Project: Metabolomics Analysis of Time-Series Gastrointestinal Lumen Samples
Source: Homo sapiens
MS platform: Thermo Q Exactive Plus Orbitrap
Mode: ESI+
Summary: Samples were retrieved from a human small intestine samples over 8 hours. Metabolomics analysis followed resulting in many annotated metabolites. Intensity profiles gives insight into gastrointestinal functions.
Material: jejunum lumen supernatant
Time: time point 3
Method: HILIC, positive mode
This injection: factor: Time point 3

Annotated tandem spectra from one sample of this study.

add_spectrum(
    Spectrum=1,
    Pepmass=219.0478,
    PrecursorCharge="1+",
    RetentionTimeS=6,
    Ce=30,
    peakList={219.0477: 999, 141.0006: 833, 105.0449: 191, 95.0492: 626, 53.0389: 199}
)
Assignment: Likely formula C12H10O2S ([M+H]+, ion C12H11O2S+). Class: Benzene and substituted derivatives. Confidence 1.00.
Chance of each structure for C12H10O2S [M+H]+: Diphenylsulfone, O=S(=O)(c1ccccc1)c1ccccc1, p=45%; other, p=55%
Assigned peaks: 53.0389 = C4H5+; 95.0492 = C6H7O+; 141.0006 = C6H5O2S+ (loss of C6H6); 219.0477 = C12H11O2S+ precursor

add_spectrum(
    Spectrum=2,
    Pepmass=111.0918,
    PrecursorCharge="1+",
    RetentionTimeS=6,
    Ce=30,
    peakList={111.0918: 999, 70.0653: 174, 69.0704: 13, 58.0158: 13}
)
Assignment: The ion is C6H11N2+. Confidence 0.95.
Assigned peaks: 69.0704 = C5H9+ (loss of CH2N2); 70.0653 = C4H8N+ (loss of C2H3N); 111.0918 = C6H11N2+ precursor

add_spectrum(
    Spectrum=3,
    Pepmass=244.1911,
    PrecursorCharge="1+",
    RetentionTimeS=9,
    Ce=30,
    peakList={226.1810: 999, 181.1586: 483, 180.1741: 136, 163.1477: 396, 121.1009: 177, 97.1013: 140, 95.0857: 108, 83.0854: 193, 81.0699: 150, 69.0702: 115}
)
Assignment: Likely formula C13H25NO3 ([M+H]+, ion C13H26NO3+). Class: Fatty Acyls. Confidence 0.96.
Chance of each structure for C13H25NO3 [M+H]+: 12-formamidododecanoic acid, O=CNCCCCCCCCCCCC(=O)O, p=16%; N-Undecanoylglycine, CCCCCCCCCCC(=O)NCC(=O)O, p=9%; 13-amino-13-oxotridecanoic acid, NC(=O)CCCCCCCCCCCC(=O)O (in silico), p=3%; other, p=72%
Assigned peaks: 69.0702 = C5H9+; 81.0699 = C6H9+; 83.0854 = C6H11+; 95.0857 = C7H11+; 97.1013 = C7H13+; 121.1009 = C9H13+; 163.1477 = C12H19+ (loss of CH7NO3); 180.1741 = C12H22N+ (loss of CH2O2 + H2O); 181.1586 = C12H21O+ (loss of CH5NO2); 226.1810 = C13H24NO2+ (loss of H2O)

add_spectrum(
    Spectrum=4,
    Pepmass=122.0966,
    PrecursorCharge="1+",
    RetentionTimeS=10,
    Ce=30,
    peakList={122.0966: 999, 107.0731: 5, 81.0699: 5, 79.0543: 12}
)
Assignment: The ion is C8H12N+. Confidence 1.00.
Assigned peaks: 79.0543 = C6H7+ (loss of C2H5N); 81.0699 = C6H9+ (loss of C2H3N); 107.0731 = C7H9N+•; 122.0966 = C8H12N+ precursor

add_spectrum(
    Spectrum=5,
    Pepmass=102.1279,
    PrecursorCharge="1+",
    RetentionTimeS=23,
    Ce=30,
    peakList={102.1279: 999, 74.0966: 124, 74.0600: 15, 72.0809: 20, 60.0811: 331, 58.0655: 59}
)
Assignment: The ion is C6H16N+. Class: Organonitrogen compounds. Confidence 1.00.
Assigned peaks: 58.0655 = C3H8N+ (loss of C3H8); 60.0811 = C3H10N+ (loss of C3H6); 72.0809 = C4H10N+ (loss of C2H6); 74.0966 = C4H12N+ (loss of C2H4); 102.1279 = C6H16N+ precursor

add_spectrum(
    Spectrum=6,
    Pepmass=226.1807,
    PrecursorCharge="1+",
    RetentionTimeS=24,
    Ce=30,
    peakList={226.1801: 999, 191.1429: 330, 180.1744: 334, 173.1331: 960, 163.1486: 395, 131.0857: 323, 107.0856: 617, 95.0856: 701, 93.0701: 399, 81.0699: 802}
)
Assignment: The ion is C13H24NO2+. Confidence 1.00.
Assigned peaks: 81.0699 = C6H9+; 93.0701 = C7H9+; 95.0856 = C7H11+; 107.0856 = C8H11+; 131.0857 = C10H11+ (loss of C3H13NO2); 163.1486 = C12H19+ (loss of CH5NO2); 173.1331 = C13H17+ (loss of 2 H2O + NH3); 180.1744 = C12H22N+ (loss of CH2O2); 191.1429 = C13H19O+ (loss of H2O + NH3); 226.1801 = C13H24NO2+ precursor

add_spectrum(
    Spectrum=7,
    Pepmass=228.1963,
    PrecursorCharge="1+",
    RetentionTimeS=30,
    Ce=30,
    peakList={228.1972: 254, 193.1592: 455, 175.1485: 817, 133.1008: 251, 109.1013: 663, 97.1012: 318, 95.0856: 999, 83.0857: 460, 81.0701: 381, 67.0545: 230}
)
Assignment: The ion is C13H26NO2+. Class: Fatty Acyls. Confidence 1.00.
Assigned peaks: 67.0545 = C5H7+; 81.0701 = C6H9+; 83.0857 = C6H11+; 95.0856 = C7H11+; 97.1012 = C7H13+; 109.1013 = C8H13+; 133.1008 = C10H13+ (loss of C3H13NO2); 175.1485 = C13H19+ (loss of 2 H2O + NH3); 193.1592 = C13H21O+ (loss of H2O + NH3); 228.1972 = C13H26NO2+ precursor

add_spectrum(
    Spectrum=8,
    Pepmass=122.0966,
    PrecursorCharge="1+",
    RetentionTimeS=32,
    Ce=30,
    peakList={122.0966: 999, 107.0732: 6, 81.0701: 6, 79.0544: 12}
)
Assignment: The ion is C8H12N+. Confidence 1.00.
Assigned peaks: 79.0544 = C6H7+ (loss of C2H5N); 81.0701 = C6H9+ (loss of C2H3N); 107.0732 = C7H9N+•; 122.0966 = C8H12N+ precursor

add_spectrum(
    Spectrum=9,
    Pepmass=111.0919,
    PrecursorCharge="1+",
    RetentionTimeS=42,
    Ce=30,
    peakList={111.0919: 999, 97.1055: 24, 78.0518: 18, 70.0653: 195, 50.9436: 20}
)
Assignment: The ion is C6H11N2+. Confidence 0.99.
Assigned peaks: 70.0653 = C4H8N+ (loss of C2H3N); 111.0919 = C6H11N2+ precursor

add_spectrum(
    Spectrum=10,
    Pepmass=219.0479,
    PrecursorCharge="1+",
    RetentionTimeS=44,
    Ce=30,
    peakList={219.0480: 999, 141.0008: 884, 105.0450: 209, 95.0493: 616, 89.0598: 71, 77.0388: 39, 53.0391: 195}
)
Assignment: Likely formula C12H10O2S ([M+H]+, ion C12H11O2S+). Class: Benzene and substituted derivatives. Confidence 1.00.
Chance of each structure for C12H10O2S [M+H]+: Diphenylsulfone, O=S(=O)(c1ccccc1)c1ccccc1, p=45%; other, p=55%
Assigned peaks: 53.0391 = C4H5+; 77.0388 = C6H5+; 95.0493 = C6H7O+; 141.0008 = C6H5O2S+ (loss of C6H6); 219.0480 = C12H11O2S+ precursor

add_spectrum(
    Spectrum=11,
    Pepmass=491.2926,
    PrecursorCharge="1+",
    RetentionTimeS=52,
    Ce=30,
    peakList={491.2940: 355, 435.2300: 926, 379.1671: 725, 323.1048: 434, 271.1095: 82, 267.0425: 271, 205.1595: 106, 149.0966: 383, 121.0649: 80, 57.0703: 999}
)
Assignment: Likely formula C28H43O5P ([M+H]+, ion C28H44O5P+). Confidence 0.97.
Assigned peaks: 57.0703 = C4H9+; 121.0649 = C8H9O+; 149.0966 = C10H13O+; 205.1595 = C14H21O+; 267.0425 = C12H12O5P+; 271.1095 = C13H20O4P+; 323.1048 = C16H20O5P+; 379.1671 = C20H28O5P+; 435.2300 = C24H36O5P+ (loss of C4H8); 491.2940 = C28H44O5P+ precursor

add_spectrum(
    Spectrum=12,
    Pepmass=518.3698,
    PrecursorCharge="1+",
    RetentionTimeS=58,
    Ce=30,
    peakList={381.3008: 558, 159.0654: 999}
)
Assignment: The ion is C27H52NO8+. Confidence 1.00.
Assigned peaks: 159.0654 = C7H11O4+; 381.3008 = C23H41O4+

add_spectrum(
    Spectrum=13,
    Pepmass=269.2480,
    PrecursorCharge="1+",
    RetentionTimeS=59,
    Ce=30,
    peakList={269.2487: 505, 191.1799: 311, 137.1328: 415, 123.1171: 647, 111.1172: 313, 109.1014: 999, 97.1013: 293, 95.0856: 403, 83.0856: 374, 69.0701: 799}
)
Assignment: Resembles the [M+H]+ spectrum of FA 16:1 (m/z 255.2319); the precursor differs by +CH2. Likely C17H32O2, observed as [M+H]+. Likely change: one more CH2 (methylated form or homolog). The scaffold is a hypothesis.
Assigned peaks: 69.0701 = C5H9+; 83.0856 = C6H11+; 95.0856 = C7H11+; 97.1013 = C7H13+; 109.1014 = C8H13+; 111.1172 = C8H15+; 123.1171 = C9H15+; 137.1328 = C10H17+; 191.1799 = C14H23+ (loss of C3H10O2); 269.2487 = C17H33O2+ precursor

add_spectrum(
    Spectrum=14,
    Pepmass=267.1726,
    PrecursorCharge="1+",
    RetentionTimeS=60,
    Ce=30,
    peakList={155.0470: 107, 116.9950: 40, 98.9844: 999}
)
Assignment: [M+H]+ of C12H27O4P: Tributyl phosphate, CCCCOP(=O)(OCCCC)OCCCC. Class: Organic phosphoric acids and derivatives. Confidence 0.91.
Chance of each structure for C12H27O4P [M+H]+: Tributyl phosphate, CCCCOP(=O)(OCCCC)OCCCC, p=91%; other, p=9%
Assigned peaks: 98.9844 = H4O4P+; 155.0470 = C4H12O4P+

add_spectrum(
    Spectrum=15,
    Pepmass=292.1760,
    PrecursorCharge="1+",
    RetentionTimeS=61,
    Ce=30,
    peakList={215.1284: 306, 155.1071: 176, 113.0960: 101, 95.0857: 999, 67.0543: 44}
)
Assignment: The ion is C13H26NO6+. Class: Carboxylic acids and derivatives. Confidence 1.00.
Assigned peaks: 67.0543 = C5H7+; 95.0857 = C7H11+; 113.0960 = C7H13O+; 155.1071 = C9H15O2+; 215.1284 = C11H19O4+ (loss of C2H7NO2)

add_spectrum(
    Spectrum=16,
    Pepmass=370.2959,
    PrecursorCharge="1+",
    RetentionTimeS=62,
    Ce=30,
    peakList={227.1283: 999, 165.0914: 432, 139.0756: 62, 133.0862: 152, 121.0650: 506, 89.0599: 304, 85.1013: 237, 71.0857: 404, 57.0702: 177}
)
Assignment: Likely formula C21H36O4 ([M+NH4]+, ion C21H40NO4+). Class: Phenol ethers. Confidence 0.97.
Chance of each structure for C21H36O4 [M+NH4]+: CCCCCCC(C)(C)c1ccc(OCCOCCOCCO)cc1, p=29%; other, p=71%
Assigned peaks: 57.0702 = C4H9+; 71.0857 = C5H11+; 85.1013 = C6H13+; 121.0650 = C8H9O+; 139.0756 = C8H11O2+; 165.0914 = C10H13O2+; 227.1283 = C12H19O4+

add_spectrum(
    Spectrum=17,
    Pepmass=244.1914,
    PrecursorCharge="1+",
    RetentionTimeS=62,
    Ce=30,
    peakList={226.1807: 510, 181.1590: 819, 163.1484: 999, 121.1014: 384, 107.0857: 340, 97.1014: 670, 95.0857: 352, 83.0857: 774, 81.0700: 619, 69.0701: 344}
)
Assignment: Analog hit: Brassylic acid | O=C(O)CCCCCCCCCCCC(=O)O | [M+H]+ | delta -0.9840 | +HN -O. Formula C13H25NO3, [M+H]+. Probably O replaced by NH (such as acid to amide); the site is not known. The formula is firmer than the structure.
Assigned peaks: 69.0701 = C5H9+; 81.0700 = C6H9+; 83.0857 = C6H11+; 95.0857 = C7H11+; 97.1014 = C7H13+; 107.0857 = C8H11+; 121.1014 = C9H13+; 163.1484 = C12H19+ (loss of CH7NO3); 181.1590 = C12H21O+ (loss of CH5NO2); 226.1807 = C13H24NO2+ (loss of H2O)

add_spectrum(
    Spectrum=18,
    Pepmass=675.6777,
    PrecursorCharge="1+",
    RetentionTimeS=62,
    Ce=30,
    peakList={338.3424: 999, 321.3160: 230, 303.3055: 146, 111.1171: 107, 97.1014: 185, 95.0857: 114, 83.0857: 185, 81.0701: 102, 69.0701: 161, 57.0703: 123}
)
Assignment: The ion is C44H87N2O2+. Class: Fatty Acyls. Confidence 0.99.
Assigned peaks: 57.0703 = C4H9+; 69.0701 = C5H9+; 81.0701 = C6H9+; 83.0857 = C6H11+; 95.0857 = C7H11+; 97.1014 = C7H13+; 111.1171 = C8H15+; 303.3055 = C22H39+; 321.3160 = C22H41O+; 338.3424 = C22H44NO+

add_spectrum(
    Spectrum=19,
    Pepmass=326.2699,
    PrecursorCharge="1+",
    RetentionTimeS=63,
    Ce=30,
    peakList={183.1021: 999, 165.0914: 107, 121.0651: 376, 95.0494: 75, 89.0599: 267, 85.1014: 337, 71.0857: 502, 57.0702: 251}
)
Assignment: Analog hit: MG 18:3 | [M+NH4]+ | delta -44.0262 | -C2H4O. Ion C19H36NO3+, neutral C19H32O3. The scaffold is a hypothesis.
Assigned peaks: 57.0702 = C4H9+; 71.0857 = C5H11+; 85.1014 = C6H13+; 95.0494 = C6H7O+; 121.0651 = C8H9O+; 165.0914 = C10H13O2+; 183.1021 = C10H15O3+

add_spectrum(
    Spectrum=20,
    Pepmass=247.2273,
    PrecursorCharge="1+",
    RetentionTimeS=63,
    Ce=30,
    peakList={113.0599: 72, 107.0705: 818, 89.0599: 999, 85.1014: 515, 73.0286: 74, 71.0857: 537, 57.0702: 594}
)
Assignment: The ion is C14H31O3+. Class: Organooxygen compounds. Confidence 1.00.
Assigned peaks: 57.0702 = C4H9+; 71.0857 = C5H11+; 73.0286 = C3H5O2+; 85.1014 = C6H13+; 107.0705 = C4H11O3+

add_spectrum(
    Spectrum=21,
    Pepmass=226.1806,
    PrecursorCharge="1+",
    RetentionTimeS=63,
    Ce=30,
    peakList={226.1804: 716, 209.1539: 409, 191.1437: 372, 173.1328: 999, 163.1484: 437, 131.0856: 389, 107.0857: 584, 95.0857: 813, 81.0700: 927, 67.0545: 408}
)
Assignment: The ion is C13H24NO2+. Confidence 1.00.
Assigned peaks: 67.0545 = C5H7+; 81.0700 = C6H9+; 95.0857 = C7H11+; 107.0857 = C8H11+; 131.0856 = C10H11+ (loss of C3H13NO2); 163.1484 = C12H19+ (loss of CH5NO2); 173.1328 = C13H17+ (loss of 2 H2O + NH3); 191.1437 = C13H19O+ (loss of H2O + NH3); 209.1539 = C13H21O2+ (loss of NH3); 226.1804 = C13H24NO2+ precursor

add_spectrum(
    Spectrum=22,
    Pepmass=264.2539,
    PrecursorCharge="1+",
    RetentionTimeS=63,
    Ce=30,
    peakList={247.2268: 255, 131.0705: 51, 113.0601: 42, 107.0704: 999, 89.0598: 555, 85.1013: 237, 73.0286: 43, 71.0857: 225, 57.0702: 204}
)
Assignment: Likely formula C14H30O3 ([M+NH4]+, ion C14H34NO3+). Confidence 0.95.
Chance of each structure for C14H30O3 [M+NH4]+: 2-(2-decoxyethoxy)ethanol, CCCCCCCCCCOCCOCCO, p=24%; 2-[2-(8-methylnonoxy)ethoxy]ethanol, CC(C)CCCCCCCOCCOCCO, p=8%; 2-[2-(7-methylnonoxy)ethoxy]ethanol, CCC(C)CCCCCCOCCOCCO, p=4%; other, p=64%
Assigned peaks: 57.0702 = C4H9+; 71.0857 = C5H11+; 73.0286 = C3H5O2+; 85.1013 = C6H13+; 107.0704 = C4H11O3+; 247.2268 = C14H31O3+ (loss of NH3)

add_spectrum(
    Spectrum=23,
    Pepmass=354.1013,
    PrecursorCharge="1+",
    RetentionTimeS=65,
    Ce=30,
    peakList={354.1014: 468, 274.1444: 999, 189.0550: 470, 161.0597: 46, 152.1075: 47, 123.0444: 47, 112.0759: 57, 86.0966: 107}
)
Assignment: Likely formula C16H19NO6S ([M+H]+, ion C16H20NO6S+). Confidence 0.97.
Chance of each structure for C16H19NO6S [M+H]+: O=C(C=CC=Cc1ccc(O)c(OS(=O)(=O)O)c1)N1CCCCC1 (in silico), p=8%; O=C(C=CC=Cc1ccc(OS(=O)(=O)O)c(O)c1)N1CCCCC1 (in silico), p=7%; other, p=85%
Assigned peaks: 86.0966 = C5H12N+; 112.0759 = C6H10NO+; 123.0444 = C7H7O2+; 152.1075 = C9H14NO+; 161.0597 = C10H9O2+; 189.0550 = C11H9O3+; 274.1444 = C16H20NO3+ (loss of SO3); 354.1014 = C16H20NO6S+ precursor

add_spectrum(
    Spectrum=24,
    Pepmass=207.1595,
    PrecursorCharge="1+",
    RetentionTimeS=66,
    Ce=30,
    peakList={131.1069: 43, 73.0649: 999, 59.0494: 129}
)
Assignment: Likely formula C10H22O4 ([M+H]+, ion C10H23O4+). Class: Organooxygen compounds. Confidence 0.99.
Chance of each structure for C10H22O4 [M+H]+: COCC(C)OCC(C)OCC(C)O, p=44%; 2-[2-(2-methoxypropoxy)propoxy]propan-1-ol, COC(C)COC(C)COC(C)CO, p=4%; other, p=52%
Assigned peaks: 59.0494 = C3H7O+; 73.0649 = C4H9O+; 131.1069 = C7H15O2+ (loss of C3H8O2)

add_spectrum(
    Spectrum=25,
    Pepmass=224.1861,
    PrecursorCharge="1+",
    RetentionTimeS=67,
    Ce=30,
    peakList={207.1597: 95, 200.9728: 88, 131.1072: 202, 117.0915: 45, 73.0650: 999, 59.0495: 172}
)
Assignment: Likely formula C10H22O4 ([M+NH4]+, ion C10H26NO4+). Class: Organooxygen compounds. Confidence 0.98.
Chance of each structure for C10H22O4 [M+NH4]+: COCC(C)OCC(C)OCC(C)O, p=25%; other, p=75%
Assigned peaks: 59.0495 = C3H7O+; 73.0650 = C4H9O+; 117.0915 = C6H13O2+; 131.1072 = C7H15O2+ (loss of C3H11NO2); 207.1597 = C10H23O4+ (loss of NH3)

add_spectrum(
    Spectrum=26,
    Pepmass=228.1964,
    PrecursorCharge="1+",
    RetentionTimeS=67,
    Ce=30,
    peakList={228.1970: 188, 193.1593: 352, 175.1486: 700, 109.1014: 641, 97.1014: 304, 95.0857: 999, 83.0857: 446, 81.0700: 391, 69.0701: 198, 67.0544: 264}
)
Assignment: The ion is C13H26NO2+. Class: Fatty Acyls. Confidence 1.00.
Assigned peaks: 67.0544 = C5H7+; 69.0701 = C5H9+; 81.0700 = C6H9+; 83.0857 = C6H11+; 95.0857 = C7H11+; 97.1014 = C7H13+; 109.1014 = C8H13+; 175.1486 = C13H19+ (loss of 2 H2O + NH3); 193.1593 = C13H21O+ (loss of H2O + NH3); 228.1970 = C13H26NO2+ precursor

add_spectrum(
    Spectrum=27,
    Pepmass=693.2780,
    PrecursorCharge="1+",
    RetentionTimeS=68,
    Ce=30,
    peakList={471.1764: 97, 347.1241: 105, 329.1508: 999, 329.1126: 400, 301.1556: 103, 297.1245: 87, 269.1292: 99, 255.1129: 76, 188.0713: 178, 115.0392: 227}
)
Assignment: Unassigned.

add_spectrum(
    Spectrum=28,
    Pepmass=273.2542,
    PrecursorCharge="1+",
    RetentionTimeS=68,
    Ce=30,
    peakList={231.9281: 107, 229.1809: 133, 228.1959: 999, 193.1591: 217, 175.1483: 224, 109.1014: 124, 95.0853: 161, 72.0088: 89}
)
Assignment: The ion is C15H33N2O2+. Another ion of the same compound would help confirm this. Confidence 0.97.
Assigned peaks: 72.0088 = C2H2NO2+; 95.0853 = C7H11+; 109.1014 = C8H13+; 228.1959 = C13H26NO2+ (loss of C2H7N)

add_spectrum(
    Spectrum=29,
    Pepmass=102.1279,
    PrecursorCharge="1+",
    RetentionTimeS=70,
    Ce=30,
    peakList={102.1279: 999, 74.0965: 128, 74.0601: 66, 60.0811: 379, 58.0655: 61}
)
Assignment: The ion is C6H16N+. Class: Organonitrogen compounds. Confidence 1.00.
Assigned peaks: 58.0655 = C3H8N+ (loss of C3H8); 60.0811 = C3H10N+ (loss of C3H6); 74.0965 = C4H12N+ (loss of C2H4); 102.1279 = C6H16N+ precursor

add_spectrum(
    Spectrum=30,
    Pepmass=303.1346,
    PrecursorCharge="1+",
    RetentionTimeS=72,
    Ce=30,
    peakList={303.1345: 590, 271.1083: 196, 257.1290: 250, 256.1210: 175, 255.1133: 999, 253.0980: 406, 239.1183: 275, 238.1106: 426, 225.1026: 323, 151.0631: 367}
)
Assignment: The ion is C16H19N2O4+. Confidence 0.97.
Assigned peaks: 151.0631 = C8H9NO2+•; 225.1026 = C14H13N2O+ (loss of C2H6O3); 238.1106 = C15H14N2O+•; 239.1183 = C15H15N2O+ (loss of CH2O2 + H2O); 253.0980 = C15H13N2O2+ (loss of CH6O2); 255.1133 = C15H15N2O2+ (loss of CH4O2); 256.1210 = C15H16N2O2+•; 257.1290 = C15H17N2O2+ (loss of CH2O2); 271.1083 = C15H15N2O3+ (loss of CH4O); 303.1345 = C16H19N2O4+ precursor

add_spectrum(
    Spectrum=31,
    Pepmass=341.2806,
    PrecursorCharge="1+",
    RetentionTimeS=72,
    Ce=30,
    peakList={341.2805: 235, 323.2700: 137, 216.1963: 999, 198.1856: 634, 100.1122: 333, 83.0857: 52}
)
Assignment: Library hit: CUDA (internal standard); C19H36N2O3; [M+H]+; C(CCCCCCC(=O)O)CCCCN=C(O)NC1CCCCC1. Chain, branch and double-bond positions are not determined. Belongs to Fatty Acyls.
Assigned peaks: 83.0857 = C6H11+; 100.1122 = C6H14N+; 198.1856 = C12H24NO+; 216.1963 = C12H26NO2+; 323.2700 = C19H35N2O2+ (loss of H2O); 341.2805 = C19H37N2O3+ precursor

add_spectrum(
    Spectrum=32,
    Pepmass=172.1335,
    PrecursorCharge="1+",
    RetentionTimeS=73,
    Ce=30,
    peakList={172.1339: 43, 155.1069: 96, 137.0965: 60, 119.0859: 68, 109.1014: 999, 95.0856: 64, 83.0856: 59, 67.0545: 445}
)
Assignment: The ion is C9H18NO2+. Confidence 1.00.
Assigned peaks: 67.0545 = C5H7+; 83.0856 = C6H11+ (loss of C3H7NO2); 95.0856 = C7H11+ (loss of C2H7NO2); 109.1014 = C8H13+ (loss of CH5NO2); 119.0859 = C9H11+ (loss of 2 H2O + NH3); 137.0965 = C9H13O+ (loss of H2O + NH3); 155.1069 = C9H15O2+ (loss of NH3); 172.1339 = C9H18NO2+ precursor

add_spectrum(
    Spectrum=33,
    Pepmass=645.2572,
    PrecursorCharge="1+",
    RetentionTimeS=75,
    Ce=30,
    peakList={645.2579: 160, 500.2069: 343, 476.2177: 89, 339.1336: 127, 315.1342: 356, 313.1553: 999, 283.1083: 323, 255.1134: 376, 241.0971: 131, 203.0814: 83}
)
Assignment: Not annotated.

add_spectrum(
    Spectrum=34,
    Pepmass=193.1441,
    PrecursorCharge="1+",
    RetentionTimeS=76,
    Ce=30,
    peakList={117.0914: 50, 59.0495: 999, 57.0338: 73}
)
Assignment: Likely formula C9H20O4 ([M+H]+, ion C9H21O4+). Class: Organooxygen compounds. Confidence 0.98.
Chance of each structure for C9H20O4 [M+H]+: 3-[3-(3-hydroxypropoxy)propoxy]propan-1-ol, OCCCOCCCOCCCO, p=15%; 2-[2-(2-hydroxypropoxy)propoxy]propan-1-ol, CC(O)COC(C)COC(C)CO, p=7%; other, p=78%
Assigned peaks: 57.0338 = C3H5O+; 59.0495 = C3H7O+; 117.0914 = C6H13O2+ (loss of C3H8O2)

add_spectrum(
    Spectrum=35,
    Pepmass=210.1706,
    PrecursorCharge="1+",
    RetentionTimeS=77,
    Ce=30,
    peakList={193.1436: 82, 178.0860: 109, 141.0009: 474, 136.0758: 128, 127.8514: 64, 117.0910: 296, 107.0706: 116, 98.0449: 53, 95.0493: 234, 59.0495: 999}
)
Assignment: Likely formula C9H20O4 ([M+NH4]+, ion C9H24NO4+). Class: Organooxygen compounds. Confidence 0.94.
Assigned peaks: 59.0495 = C3H7O+; 95.0493 = C6H7O+; 107.0706 = C4H11O3+; 117.0910 = C6H13O2+ (loss of C3H11NO2); 193.1436 = C9H21O4+ (loss of NH3)

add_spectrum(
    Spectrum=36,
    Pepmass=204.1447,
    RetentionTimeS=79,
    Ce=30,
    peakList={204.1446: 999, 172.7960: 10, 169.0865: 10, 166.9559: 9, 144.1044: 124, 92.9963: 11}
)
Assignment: Unassigned.

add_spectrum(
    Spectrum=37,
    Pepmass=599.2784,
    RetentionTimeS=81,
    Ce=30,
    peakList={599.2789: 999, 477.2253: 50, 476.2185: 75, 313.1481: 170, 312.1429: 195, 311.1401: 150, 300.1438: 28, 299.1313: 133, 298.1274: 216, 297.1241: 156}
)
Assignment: Unassigned.

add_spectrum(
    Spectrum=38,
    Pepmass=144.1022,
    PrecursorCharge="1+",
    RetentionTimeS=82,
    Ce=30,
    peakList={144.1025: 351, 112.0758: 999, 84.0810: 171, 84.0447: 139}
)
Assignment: The ion is C7H14NO2+. Confidence 0.99.
Assigned peaks: 84.0447 = C4H6NO+ (loss of C3H8O); 84.0810 = C5H10N+ (loss of C2H4O2); 112.0758 = C6H10NO+ (loss of CH4O); 144.1025 = C7H14NO2+ precursor
